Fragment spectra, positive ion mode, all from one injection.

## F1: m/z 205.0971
strong (>30%): 146.0598 [C9H8NO+] 144.0807 [C10H10N+] 143.0728 [C10H9N+•] 118.0650 [C8H8N+ (*c1c[nH]c2ccccc12)]
medium (5-30%): 188.0700 [C11H10NO2+] 170.0602 [C11H8NO+] 159.0914 [C10H11N2+ tryptophan immonium] 147.0632 142.0639 [C10H8N+] 132.0800 [C9H10N+ (*Cc1c[nH]c2ccccc12)] 130.0645 [C9H8N+ indolylmethyl (quinolinium)] 119.0679 117.0558 115.0539 [C9H7+]
Assignment: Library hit: Tryptophan; C11H12N2O2; [M+H]+; NC(Cc1c[nH]c2ccccc12)C(=O)O. A positional isomer or stereoisomer could give the same spectrum. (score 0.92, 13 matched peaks). Retention 1.7 min.

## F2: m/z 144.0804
strong (>30%): 144.0808 [precursor] 117.0572 [C8H7N+•] 115.0542 [C9H7+]
medium (5-30%): 142.0636 129.0564 128.0498 [C9H6N+] 127.0515 118.0663 116.0597 103.0535 [C8H7+] 91.0542 [C7H7+] 77.0383 [C6H5+]
weak (<5%): 90.0461 89.0405
Assignment: The ion is C10H10N+. Retention 2.2 min.

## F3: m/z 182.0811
strong (>30%): 136.0751 [C8H10NO+ tyrosine immonium] 123.0437 [C7H7O2+] 119.0486 [C8H7O+] 95.0492 [C6H7O+ (*c1ccc(O)cc1)] 91.0539 [C7H7+ benzyl/tropylium]
medium (5-30%): 147.0433 [C9H7O2+] 137.0790 118.0645 [C8H8N+] 107.0490 [C7H7O+ hydroxybenzyl] 105.0446 92.0568 77.0386 [C6H5+ phenyl]
weak (<5%): 120.0520 103.0545 [C8H7+]
Assignment: [M+H]+ of Tyrosine (C9H11NO3); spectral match. C(=O)(O)C(N)Cc1ccc(O)cc1 No standard was run, so an isomer is possible. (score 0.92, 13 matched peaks). Retention 0.6 min.

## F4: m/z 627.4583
strong (>30%): 314.2331 [C17H32NO4+] 120.0651 [C4H10NO3+]
medium (5-30%): 315.2377 297.2264 296.2216 [C17H30NO3+] 195.1742 [C13H23O+] 177.1630 [C13H21+] 121.0685 102.0546 [C4H8NO2+]
weak (<5%): 121.1010 95.0856 [C7H11+]
Assignment: The ion is C34H63N2O8+. This ion alone may not settle the call. Retention 6.3 min.

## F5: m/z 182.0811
strong (>30%): 136.0751 [C8H10NO+ tyrosine immonium] 123.0437 [C7H7O2+] 119.0481 [C8H7O+] 95.0499 91.0541 [C7H7+ benzyl/tropylium]
medium (5-30%): 137.0796 124.0458 123.0792 118.0645 107.0489 [C7H7O+ hydroxybenzyl] 105.0430 96.0512 92.0571 77.0386 [C6H5+ phenyl]
Assignment: [M+H]+ of Tyrosine (C9H11NO3); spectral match. c1(CC(N)C(=O)O)ccc(O)cc1 No standard was run, so an isomer is possible. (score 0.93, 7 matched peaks). Retention 0.5 min.

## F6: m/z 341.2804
strong (>30%): 147.1126 [C6H15N2O2+] 130.0859 [C6H12NO2+] 129.1018 [C6H13N2O+] 84.0805 [C5H10N+]
medium (5-30%): 341.2802 [precursor] 131.0892 95.0848 [C7H11+] 85.0841
weak (<5%): 135.1151 83.0853
Assignment: Likely formula C19H36N2O3 ([M+H]+, ion C19H37N2O3+). Retention 5.4 min.

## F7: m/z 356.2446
strong (>30%): 162.0762 [C6H12NO4+] 144.0653 [C6H10NO3+] 98.0602 [C5H8NO+]
medium (5-30%): 163.0785 145.0684 116.0709 [C5H10NO2+] 95.0840
weak (<5%): 107.0839 99.0647
Assignment: Lipid FA 13:1 amide of aminoadipate (C19H33NO5, [M+H]+), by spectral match. Double-bond position and branching are not determined. Retention 6.4 min.

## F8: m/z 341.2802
strong (>30%): 130.0860 [C6H12NO2+] 84.0806 [C5H10N+]
medium (5-30%): 278.2481 [C18H32NO+] 147.1129 [C6H15N2O2+] 85.0839
weak (<5%): 341.2809 [precursor] 131.0889 129.1016 [C6H13N2O+] 95.0852 [C7H11+]
Assignment: The ion is C19H37N2O3+. Likely class: Carboxylic acids and derivatives. Retention 5.6 min.

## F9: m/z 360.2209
strong (>30%): 296.2224 [C17H30NO3+] 166.0532 [C5H12NO3S+] 149.0266 [C5H9O3S+]
medium (5-30%): 297.2260 250.2171 [C16H28NO+] 222.1852 [C14H24NO+] 220.2062 [C15H26N+] 102.0547 [C4H8NO2+] 95.0856 [C7H11+]
weak (<5%): 251.2205 75.0261 [C3H7S+]
Assignment: The ion is C18H34NO4S+. Likely class: Carboxylic acids and derivatives. Retention 6.1 min.

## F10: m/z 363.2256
strong (>30%): 363.2263 [precursor] 151.0477 [C5H8N2NaO2+]
medium (5-30%): 346.1999 169.0581 [C5H10N2NaO3+] 152.0312 [C5H7NNaO3+]
weak (<5%): 347.2009 318.2043 [C17H29NNaO3+] 297.2331 153.0357 153.0144 [C5H6NaO4+] 149.0937 125.0211 [C4H6NaO3+] 124.0368 [C4H7NNaO2+] 123.0529 [C4H8N2NaO+]
Assignment: Ion formula probably C18H32N2NaO4+. Likely class: Carboxylic acids and derivatives. Retention 6.1 min.

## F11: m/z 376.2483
strong (>30%): 165.0544 [C9H9O3+] 136.0753 [C8H10NO+]
medium (5-30%): 182.0809 [C9H12NO3+] 166.0578 147.0438 [C9H7O2+] 137.0781 123.0436 [C7H7O2+] 119.0488 [C8H7O+]
weak (<5%): 95.0852 91.0538 [C7H7+]
Assignment: The ion is C22H34NO4+. Retention 6.7 min.

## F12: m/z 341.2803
strong (>30%): 130.0863 [C6H12NO2+] 129.1021 [C6H13N2O+] 84.0809 [C5H10N+]
medium (5-30%): 341.2818 [precursor] 323.3045 147.1131 [C6H15N2O2+] 135.1163 [C10H15+] 123.0820 121.1005 [C9H13+] 97.1013 [C7H13+] 95.0845 [C7H11+] 85.0824
weak (<5%): 131.0863 121.0603 [C3H9N2O3+]
Assignment: Likely formula C19H36N2O3 ([M+H]+, ion C19H37N2O3+). Likely class: Carboxylic acids and derivatives. Retention 5.4 min.

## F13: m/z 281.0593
strong (>30%): 235.0536 [C11H11N2O2S+] 193.0453
medium (5-30%): 236.0576 234.0257 208.0428 [C10H10NO2S+] 194.0478 178.0327 166.0319 [C8H8NOS+]
Assignment: Likely formula C12H12N2O4S ([M+H]+, ion C12H13N2O4S+). Retention 2.9 min.

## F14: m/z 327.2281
strong (>30%): 133.0606 [C4H9N2O3+] 95.0855 [C7H11+] 88.0389 [C3H6NO2+] 87.0548 [C3H7N2O+]
medium (5-30%): 195.1754 177.1637 [C13H21+] 135.1165 [C10H15+] 121.1006 [C9H13+] 116.0335 [C4H6NO3+] 109.1009 [C8H13+] 107.0856 [C8H11+] 97.0999 [C7H13+] 93.0692 [C7H9+] 81.0695 [C6H9+]
Assignment: Likely formula C17H30N2O4 ([M+H]+, ion C17H31N2O4+). Retention 6.1 min.

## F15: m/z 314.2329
strong (>30%): 120.0654 [C4H10NO3+]
medium (5-30%): 296.2228 250.2157 [C16H28NO+] 135.1163 [C10H15+] 121.1007 [C9H13+] 109.1010 [C8H13+] 102.0544 [C4H8NO2+] 95.0852 [C7H11+]
weak (<5%): 177.1620 121.0694 107.0843 93.0689 [C7H9+] 83.0854 [C6H11+] 81.0706 [C6H9+]
Assignment: The ion is C17H32NO4+. Retention 6.3 min.

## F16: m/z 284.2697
strong (>30%): 196.1696 [C12H22NO+]
medium (5-30%): 267.2423 [C16H31N2O+] 197.1722 121.1006 [C9H13+]
weak (<5%): 139.1111
Assignment: Likely formula C16H33N3O ([M+H]+, ion C16H34N3O+). Retention 4.8 min.

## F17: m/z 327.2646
strong (>30%): 310.2379 [C18H32NO3+] 116.0702 [C5H10NO2+] 115.0861 [C5H11N2O+]
medium (5-30%): 311.2412 133.0970 [C5H13N2O2+] 97.0757 [C5H9N2+] 95.0847 [C7H11+]
weak (<5%): 309.2555 291.2417 [C18H31N2O+] 135.1167 [C10H15+] 121.1010 [C9H13+] 117.0724 83.0853 81.0704
Assignment: Likely formula C18H34N2O3 ([M+H]+, ion C18H35N2O3+). Likely class: Carboxylic acids and derivatives. Retention 5.3 min.

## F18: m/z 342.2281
strong (>30%): 148.0602 [C5H10NO4+] 130.0493 [C5H8NO3+] 102.0549 [C4H8NO2+] 84.0443 [C4H6NO+]
medium (5-30%): 121.1019 95.0847 [C7H11+]
weak (<5%): 149.0646 135.1177 131.0528 93.0699 83.0848 81.0698
Assignment: The ion is C18H32NO5+. Likely class: Carboxylic acids and derivatives. Retention 6.3 min.

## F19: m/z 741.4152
strong (>30%): 382.2032 [C20H32NO4S+]
medium (5-30%): 383.2055 319.2064 318.2024 [C17H29NNaO3+]
weak (<5%): 384.2016 188.0325
Assignment: Likely formula C18H33NO4S ([2M+Na]+, ion C36H66N2NaO8S2+). Likely class: Carboxylic acids and derivatives. This ion alone may not settle the call. Retention 6.1 min.

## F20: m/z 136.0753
strong (>30%): 121.0643 105.0445 103.0523 91.0539 [C7H7+]
medium (5-30%): 107.0485 [C7H7O+] 95.0493 [C6H7O+] 93.0689 [C7H9+] 92.0572 77.0385 [C6H5+]
weak (<5%): 120.0515 119.0475 118.0425 102.0472
Assignment: The ion is C8H10NO+. Possibly formed in the source. Retention 0.6 min.

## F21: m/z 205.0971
strong (>30%): 146.0597 [C9H8NO+] 144.0800 [C10H10N+] 143.0723 [C10H9N+•] 118.0646 [C8H8N+ (*c1c[nH]c2ccccc12)]
medium (5-30%): 188.0706 [C11H10NO2+] 170.0602 [C11H8NO+] 159.0916 [C10H11N2+ tryptophan immonium] 147.0627 142.0652 [C10H8N+] 132.0802 [C9H10N+ (*Cc1c[nH]c2ccccc12)] 130.0644 [C9H8N+ indolylmethyl (quinolinium)] 119.0683 117.0587 115.0540 [C9H7+]
Assignment: [M+H]+, C11H12N2O2, c1(CC(N)C(=O)O)c[nH]c2ccccc12, Tryptophan [level 2] Regioisomers cannot be ruled out by MS2. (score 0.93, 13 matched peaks). Retention 1.7 min.

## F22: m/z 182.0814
strong (>30%): 136.0754 [C8H10NO+ tyrosine immonium] 123.0436 [C7H7O2+] 119.0488 [C8H7O+] 95.0488 [C6H7O+ (*c1ccc(O)cc1)] 91.0540 [C7H7+ benzyl/tropylium]
medium (5-30%): 147.0429 [C9H7O2+] 137.0789 118.0642 [C8H8N+] 107.0489 [C7H7O+ hydroxybenzyl] 105.0446 92.0575 77.0387 [C6H5+ phenyl]
weak (<5%): 124.0473 120.0529
Assignment: Level 2: Tyrosine | C9H11NO3 | [M+H]+ | NC(Cc1ccc(O)cc1)C(=O)O Regioisomers cannot be ruled out by MS2. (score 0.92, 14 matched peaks). Retention 0.5 min.

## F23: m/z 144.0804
strong (>30%): 144.0802 [precursor] 117.0591 115.0537 [C9H7+]
medium (5-30%): 142.0646 129.0568 128.0500 [C9H6N+] 127.0538 [C10H7+] 118.0663 116.0591 103.0530 [C8H7+] 91.0540 [C7H7+] 90.0455 [C7H6+•] 89.0377 [C7H5+]
weak (<5%): 105.0428
Assignment: The ion is C10H10N+. Likely class: Indoles and derivatives. Retention 2.2 min.

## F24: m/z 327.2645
strong (>30%): 116.0703 [C5H10NO2+] 115.0862 [C5H11N2O+]
medium (5-30%): 327.2649 [precursor] 310.2385 264.2330 133.0968 [C5H13N2O2+] 117.0730 95.0852 [C7H11+]
weak (<5%): 135.1163 121.1005 109.1008 98.0601 83.0855
Assignment: The ion is C18H35N2O3+. Likely class: Carboxylic acids and derivatives. Retention 5.5 min.

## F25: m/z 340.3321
strong (>30%): 252.2324 [C16H30NO+]
medium (5-30%): 340.3321 [precursor] 323.3050 [C20H39N2O+] 269.2613 253.2366
weak (<5%): 324.3092 198.1020 195.1682
Assignment: Likely formula C20H41N3O ([M+H]+, ion C20H42N3O+). Retention 4.8 min.

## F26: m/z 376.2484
strong (>30%): 182.0814 [C9H12NO3+] 165.0549 [C9H9O3+] 136.0753 [C8H10NO+]
medium (5-30%): 147.0432 [C9H7O2+] 137.0767 123.0441 [C7H7O2+] 119.0486 [C8H7O+] 91.0550
weak (<5%): 183.0827 166.0583 124.0481 95.0838
Assignment: The ion is C22H34NO4+. Retention 6.7 min.

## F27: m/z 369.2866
strong (>30%): 369.2867 [precursor] 310.2392 175.1187 [C6H15N4O2+] 158.0921 [C6H12N3O2+]
medium (5-30%): 352.2605 311.2406 309.2548 266.2483 [C17H32NO+] 252.2322 [C16H30NO+] 159.0942 130.0982 116.0704 [C5H10NO2+] 115.0873 112.0861 [C5H10N3+]
Assignment: Likely formula C19H36N4O3 ([M+H]+, ion C19H37N4O3+). Retention 5.4 min.

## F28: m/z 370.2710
strong (>30%): 159.0762 [C6H11N2O3+] 113.0711 [C5H9N2O+]
medium (5-30%): 195.1740 [C13H23O+] 177.1630 [C13H21+] 160.0768 160.0408 135.1165 [C10H15+] 121.1009 [C9H13+] 116.0697 [C5H10NO2+] 115.0868 [C5H11N2O+] 114.0542 [C5H8NO2+] 109.1022 107.0870 95.0843 [C7H11+]
Assignment: Likely formula C19H35N3O4 ([M+H]+, ion C19H36N3O4+). Retention 6.0 min.

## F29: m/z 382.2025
strong (>30%): 382.2021 [precursor] 318.2043 [C17H29NNaO3+] 188.0346
medium (5-30%): 319.2103 291.1806 189.0333 180.0613 173.0926 [C10H14NaO+] 166.0477 [C6H9NNaO3+] 152.0327 142.0298 [C4H9NNaOS+] 139.0230 127.0863 124.0356 [C4H7NNaO2+]
Assignment: Likely formula C18H33NO4S ([M+Na]+, ion C18H33NNaO4S+). This ion alone may not settle the call. Retention 6.1 min.

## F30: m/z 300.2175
strong (>30%): 106.0494 [C3H8NO3+] 95.0854 [C7H11+]
medium (5-30%): 282.2082 135.1159 [C10H15+] 121.1017 [C9H13+] 109.1016 [C8H13+] 107.0852 [C8H11+] 93.0693 [C7H9+] 88.0389 [C3H6NO2+] 83.0857 [C6H11+] 81.0697 [C6H9+]
weak (<5%): 236.2014 177.1630 [C13H21+] 79.0547 [C6H7+]
Assignment: Likely formula C16H29NO4 ([M+H]+, ion C16H30NO4+). Retention 6.2 min.

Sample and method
Instrument: maXis
Sample metadata: material: synthetic N-acyl amide mixture from C13:1 fatty acid; method: LC-MS/MS positive mode, maXis Q-ToF; run type: standard
Dataset: Synthetic mixtures of acyl amides
Keywords: acyl amides, lipid
